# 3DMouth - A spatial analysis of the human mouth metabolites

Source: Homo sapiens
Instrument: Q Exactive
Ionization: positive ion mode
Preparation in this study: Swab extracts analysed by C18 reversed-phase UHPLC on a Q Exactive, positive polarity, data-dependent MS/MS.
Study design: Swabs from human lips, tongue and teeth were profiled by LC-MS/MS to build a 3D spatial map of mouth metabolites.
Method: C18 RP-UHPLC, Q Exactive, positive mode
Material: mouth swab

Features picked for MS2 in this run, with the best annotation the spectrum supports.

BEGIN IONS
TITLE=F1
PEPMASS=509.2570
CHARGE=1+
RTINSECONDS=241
155.0701 100
187.0963 77 C9H15O4+
261.1329 42 C12H21O6+
111.0443 35 C6H7O2+
173.0807 32
217.1068 22
143.0702 12 C7H11O3+
115.0755 12 C6H11O2+
156.0735 10
129.0546 9 C6H9O3+
188.0997 9
83.0497 8 C5H7O+
161.0806 8 C7H13O4+
262.1362 6
89.0601 5 C4H9O2+
403.1957 5 C19H31O9+
127.0754 4
101.0600 3
174.0841 3
112.0477 3
218.1104 3
133.0859 2
276.0696 2
249.1329 2
END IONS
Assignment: Likely formula C23H40O12 ([M+H]+, ion C23H41O12+). (p = 0.92).
Candidates for C23H40O12 [M+H]+, with the chance of each: 0.07 COCCOC(=O)CCCCC(=O)OCCOCCOC(=O)CCCCC(=O)OCCOCCO (in silico) | 0.03 COC(=O)CCCCC(=O)OCCOCCOC(=O)CCCCC(=O)OCCOCCOCCO (in silico) | 0.90 not listed

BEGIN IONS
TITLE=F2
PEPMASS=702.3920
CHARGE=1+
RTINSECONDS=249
187.0963 100 C9H15O4+
155.0701 76
261.1330 23 C12H21O6+
173.0807 21
111.0443 18 C6H7O2+
217.1068 14
188.0997 11
89.0602 10 C4H9O2+
403.1960 8
156.0735 7
129.0547 6 C6H9O3+
133.0859 6 C6H13O3+
83.0496 5 C5H7O+
115.0756 4 C6H11O2+
262.1363 3
143.0703 3
103.0756 3
305.1590 3
137.0596 3
127.0753 2
437.2374 2
161.0809 2
174.0842 2
101.0600 2
END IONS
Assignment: Likely formula C31H56O16 ([M+NH4]+, ion C31H60NO16+). Likely class: Carboxylic acids and derivatives. (p = 0.97)

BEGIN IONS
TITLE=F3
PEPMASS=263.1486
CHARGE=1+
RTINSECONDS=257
111.0443 100 C6H7O2+
157.0858 67 C8H13O3+
129.0910 44 C7H13O2+
101.0600 37 C5H9O2+
129.0546 36 C6H9O3+
217.1068 31
155.0701 29
173.0807 23
83.0496 21 C5H7O+
201.1119 18 C10H17O4+ loss of C2H6O2
175.0964 16 C8H15O4+ loss of C4H8O2
112.0475 8
158.0892 7
111.0805 6 C7H11O+
218.1101 4
156.0735 4
130.0943 4
199.0963 3
174.0839 3
130.0580 3
202.1153 3
102.0633 2
END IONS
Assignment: Likely formula C12H22O6 ([M+H]+, ion C12H23O6+). Likely class: Fatty Acyls. (p = 1.00).
Candidates for C12H22O6 [M+H]+, with the chance of each: 0.21 CCOC(=O)CCCCC(=O)OCCOCCO (in silico) | 0.79 not listed

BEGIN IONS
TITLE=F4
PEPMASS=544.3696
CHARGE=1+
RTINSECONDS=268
103.0757 100 C5H11O2+
89.0602 78 C4H9O2+
133.0859 55 C6H13O3+
147.1015 47 C7H15O3+
177.1120 14 C8H17O4+
155.0701 12
87.0446 11 C4H7O2+
104.0791 6
173.0812 4
148.1047 4
134.0893 4
90.0635 4
111.0442 4
191.1273 3
131.1066 3
219.0765 3
253.1647 3
217.1071 3
209.1380 3
231.1594 2
117.0911 2
107.0707 2
447.3470 2
END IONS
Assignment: Likely formula C25H50O11 ([M+NH4]+, ion C25H54NO11+). (p = 0.89)

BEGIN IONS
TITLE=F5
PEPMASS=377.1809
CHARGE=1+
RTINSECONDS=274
187.0963 100 C9H15O4+
155.0701 90
173.0807 81
111.0443 66 C6H7O2+
217.1068 45
115.0756 33 C6H11O2+
161.0807 33 C7H13O4+
129.0547 29 C6H9O3+
143.0701 27 C7H11O3+
219.0761 16
83.0496 15 C5H7O+
251.0798 15
163.0275 15
273.0639 12
188.0997 11
156.0736 11
174.0841 11
249.1328 10 C11H21O6+
218.1099 7
101.0599 7 C5H9O2+
97.0652 6 C6H9O+
112.0477 5
149.0704 5
127.0754 5 C7H11O2+
220.0797 4
291.0750 4
89.0601 4
274.0675 4
END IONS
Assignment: Likely formula C17H28O9 ([M+H]+, ion C17H29O9+). Likely class: Carboxylic acids and derivatives. (p = 0.92)

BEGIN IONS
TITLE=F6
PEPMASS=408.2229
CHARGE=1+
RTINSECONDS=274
187.0963 100 C9H15O4+
111.0443 25 C6H7O2+
155.0701 24
143.0702 17 C7H11O3+
115.0755 13 C6H11O2+
188.0996 12
161.0806 8 C7H13O4+
249.1329 5 C11H21O6+
217.1067 5
129.0546 4
83.0496 3
156.0735 3
97.0651 2
END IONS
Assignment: Likely formula C18H30O9 ([M+NH4]+, ion C18H34NO9+). Likely class: Carboxylic acids and derivatives. (p = 0.99).
Candidates for C18H30O9 [M+NH4]+, with the chance of each: 0.16 COC(=O)CCCCC(=O)OCCOCCOC(=O)CCCCC(=O)OC (in silico) | 0.05 CCCC(C(=O)OC)C(=O)OCCOCCOC(=O)C(CCC)C(=O)OC | 0.05 COC(=O)C(C(=O)OCCOCCOC(=O)C(C(=O)OC)C(C)C)C(C)C | 0.74 not listed

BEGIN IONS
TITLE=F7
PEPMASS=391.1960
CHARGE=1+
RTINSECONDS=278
187.0964 100 C9H15O4+
155.0701 43
111.0443 37 C6H7O2+
115.0755 19 C6H11O2+
143.0702 15 C7H11O3+
188.0997 12
149.0232 11 C8H5O3+
129.0547 8 C6H9O3+
83.0497 7 C5H7O+
161.0807 7 C7H13O4+
217.1068 6
173.0807 5
156.0735 5
99.0808 3
112.0476 3
97.0653 3
373.1847 3
249.1329 2
101.0600 2
END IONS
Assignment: Likely formula C18H30O9 ([M+H]+, ion C18H31O9+). (p = 0.99).
Candidates for C18H30O9 [M+H]+, with the chance of each: 0.16 COC(=O)CCCCC(=O)OCCOCCOC(=O)CCCCC(=O)OC (in silico) | 0.08 CCCC(C(=O)OC)C(=O)OCCOCCOC(=O)C(CCC)C(=O)OC | 0.05 COC(=O)C(C(=O)OCCOCCOC(=O)C(C(=O)OC)C(C)C)C(C)C | 0.04 CCC(C)(C(=O)OC)C(=O)OCCOCCOC(=O)C(C)(CC)C(=O)OC | 0.67 not listed

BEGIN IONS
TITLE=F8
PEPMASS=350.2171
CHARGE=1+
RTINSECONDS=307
129.0911 100 C7H13O2+
187.0964 49 C9H15O4+
155.0702 20
111.0443 14 C6H7O2+
130.0944 9
217.1069 7
115.0756 7 C6H11O2+
129.0547 7 C6H9O3+
188.0997 6
161.0807 5 C7H13O4+
143.0702 5 C7H11O3+
251.0800 4
83.0497 4
273.0644 4
181.0620 4
85.0653 3
163.0277 2
END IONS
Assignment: Likely formula C16H28O7 ([M+NH4]+, ion C16H32NO7+). (p = 0.99)

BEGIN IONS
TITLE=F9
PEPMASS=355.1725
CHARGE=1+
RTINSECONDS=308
355.1724 100 C16H28NaO7+ (precursor)
103.0757 11 C5H11O2+
147.1015 3 C7H15O3+
155.0702 2
89.0613 1
87.0455 1
111.0454 1 C6H7O2+
173.0835 1
104.0800 1
133.0873 1 C6H13O3+
END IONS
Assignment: Likely formula C16H28O7 ([M+Na]+, ion C16H28NaO7+). This ion alone may not settle the call. (p = 0.92)

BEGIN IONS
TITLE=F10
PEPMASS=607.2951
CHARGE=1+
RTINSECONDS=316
187.0963 100 C9H15O4+
155.0701 85
111.0443 51 C6H7O2+
115.0755 28 C6H11O2+
161.0807 24 C7H13O4+
143.0702 22 C7H11O3+
129.0546 20 C6H9O3+
217.1068 18
403.1957 16 C19H31O9+
188.0996 11
83.0497 10 C5H7O+
156.0735 9
173.0807 7
249.1329 6 C11H21O6+
97.0652 5 C6H9O+
404.1994 4
112.0476 4
127.0754 3
218.1103 3
433.2065 2
162.0842 2
116.0789 2
END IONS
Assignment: Likely formula C28H46O14 ([M+H]+, ion C28H47O14+). Likely class: Carboxylic acids and derivatives. (p = 0.94).
Candidates for C28H46O14 [M+H]+, with the chance of each: 0.12 COC(=O)CCCCC(=O)OCCOCCOC(=O)CCCCC(=O)OCCOCCOC(=O)CCCCC(=O)OC (in silico) | 0.88 not listed

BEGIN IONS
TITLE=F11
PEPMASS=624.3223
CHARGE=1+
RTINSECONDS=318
187.0963 100 C9H15O4+
155.0701 63
111.0443 52 C6H7O2+
143.0701 35 C7H11O3+
115.0755 26 C6H11O2+
161.0806 22 C7H13O4+
403.1956 20 C19H31O9+
217.1068 20
249.1328 13 C11H21O6+
129.0546 11 C6H9O3+
188.0996 11
83.0496 8 C5H7O+
156.0735 6
404.1990 5
173.0806 5
97.0651 4 C6H9O+
112.0475 4
433.2059 3
144.0735 3
359.1694 3
218.1105 2
116.0788 2
END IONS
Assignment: Likely formula C28H46O14 ([M+NH4]+, ion C28H50NO14+). (p = 0.97)

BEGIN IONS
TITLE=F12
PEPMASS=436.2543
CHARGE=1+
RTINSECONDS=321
201.1120 100 C10H17O4+
111.0443 37 C6H7O2+
157.0859 35 C8H13O3+
155.0701 34
129.0546 18 C6H9O3+
129.0910 17 C7H13O2+
175.0964 14 C8H15O4+
202.1153 13
101.0600 11 C5H9O2+
263.1485 8 C12H23O6+
83.0497 8 C5H7O+
217.1068 8
156.0735 5
158.0892 3
173.0806 3
111.0806 3
112.0475 3
END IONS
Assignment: Likely formula C20H34O9 ([M+NH4]+, ion C20H38NO9+). Likely class: Carboxylic acids and derivatives. (p = 1.00).
Candidates for C20H34O9 [M+NH4]+, with the chance of each: 0.15 CCOC(=O)CCCCC(=O)OCCOCCOC(=O)CCCCC(=O)OCC (in silico) | 0.85 not listed

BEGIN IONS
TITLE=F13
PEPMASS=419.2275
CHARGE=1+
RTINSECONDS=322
201.1120 100 C10H17O4+
111.0443 49 C6H7O2+
155.0702 48
157.0859 32 C8H13O3+
129.0547 29 C6H9O3+
129.0911 23 C7H13O2+
101.0601 19 C5H9O2+
83.0497 14 C5H7O+
202.1153 13
175.0965 12 C8H15O4+
217.1069 9
173.0808 5
156.0735 4
263.1483 4
111.0805 3
112.0476 3
187.0960 3
158.0892 3
210.1851 3
85.0654 3
130.0577 2
END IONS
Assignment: Likely formula C20H34O9 ([M+H]+, ion C20H35O9+). Likely class: Carboxylic acids and derivatives. (p = 0.99).
Candidates for C20H34O9 [M+H]+, with the chance of each: 0.16 CCOC(=O)CCCCC(=O)OCCOCCOC(=O)CCCCC(=O)OCC (in silico) | 0.84 not listed

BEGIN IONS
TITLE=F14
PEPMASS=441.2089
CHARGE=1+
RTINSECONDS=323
441.2091 100 C20H34NaO9+ (precursor)
103.0757 17 C5H11O2+
155.0722 6
147.1015 5 C7H15O3+
173.0808 3
87.0445 2 C4H7O2+
89.0601 2 C4H9O2+
217.1070 2
111.0456 2
208.1021 2
219.0760 2
236.0806 1
173.1198 1
299.0669 1
129.0927 1
133.0874 1
413.1859 1
117.0923 1 C6H13O2+
83.0502 1 C5H7O+
129.0562 1
149.0720 1
85.0659 1
END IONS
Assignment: Likely formula C20H34O9 ([M+Na]+, ion C20H34NaO9+). Likely class: Carboxylic acids and derivatives. This ion alone may not settle the call. (p = 0.92)

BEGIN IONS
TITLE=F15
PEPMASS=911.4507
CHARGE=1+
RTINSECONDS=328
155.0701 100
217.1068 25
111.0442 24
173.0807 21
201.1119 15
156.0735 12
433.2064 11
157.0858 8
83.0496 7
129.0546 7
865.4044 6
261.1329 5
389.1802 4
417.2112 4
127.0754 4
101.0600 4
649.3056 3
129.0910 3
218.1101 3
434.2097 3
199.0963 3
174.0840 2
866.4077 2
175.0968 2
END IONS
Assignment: Unassigned.

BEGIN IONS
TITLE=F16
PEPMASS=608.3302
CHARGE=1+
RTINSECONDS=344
187.0963 100 C9H15O4+
155.0701 99
111.0443 91 C6H7O2+
215.1276 69 C11H19O4+
161.0806 62 C7H13O4+
143.0701 48 C7H11O3+
129.0547 42 C6H9O3+
115.0755 34 C6H11O2+
173.0807 31
217.1068 27
387.2008 25 C19H31O8+
83.0496 18 C5H7O+
103.0756 14 C5H11O2+
183.1015 14 C10H15O3+
89.0601 12 C4H9O2+
188.0996 11
156.0736 11
149.0705 10
249.1328 9 C11H21O6+
208.1018 8
216.1309 8
113.0600 7 C6H9O2+
112.0476 7
101.0599 6 C5H9O2+
239.1485 6 C10H23O6+
97.0651 6 C6H9O+
133.0857 6 C6H13O3+
200.1038 6
END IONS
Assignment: Likely formula C28H46O13 ([M+NH4]+, ion C28H50NO13+). (p = 0.96)

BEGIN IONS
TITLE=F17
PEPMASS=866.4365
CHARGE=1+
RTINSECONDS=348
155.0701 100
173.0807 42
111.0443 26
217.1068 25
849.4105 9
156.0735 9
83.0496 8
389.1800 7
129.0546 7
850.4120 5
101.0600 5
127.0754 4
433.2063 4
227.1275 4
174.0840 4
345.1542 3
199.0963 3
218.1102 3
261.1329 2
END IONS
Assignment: No annotation.

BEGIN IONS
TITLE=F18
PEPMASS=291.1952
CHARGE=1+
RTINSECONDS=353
249.1845 100 C16H25O2+ loss of C2H2O
291.1949 34 C18H27O3+ (precursor)
250.1878 21
233.1532 4
END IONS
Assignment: The ion is C18H27O3+. (p = 0.99)
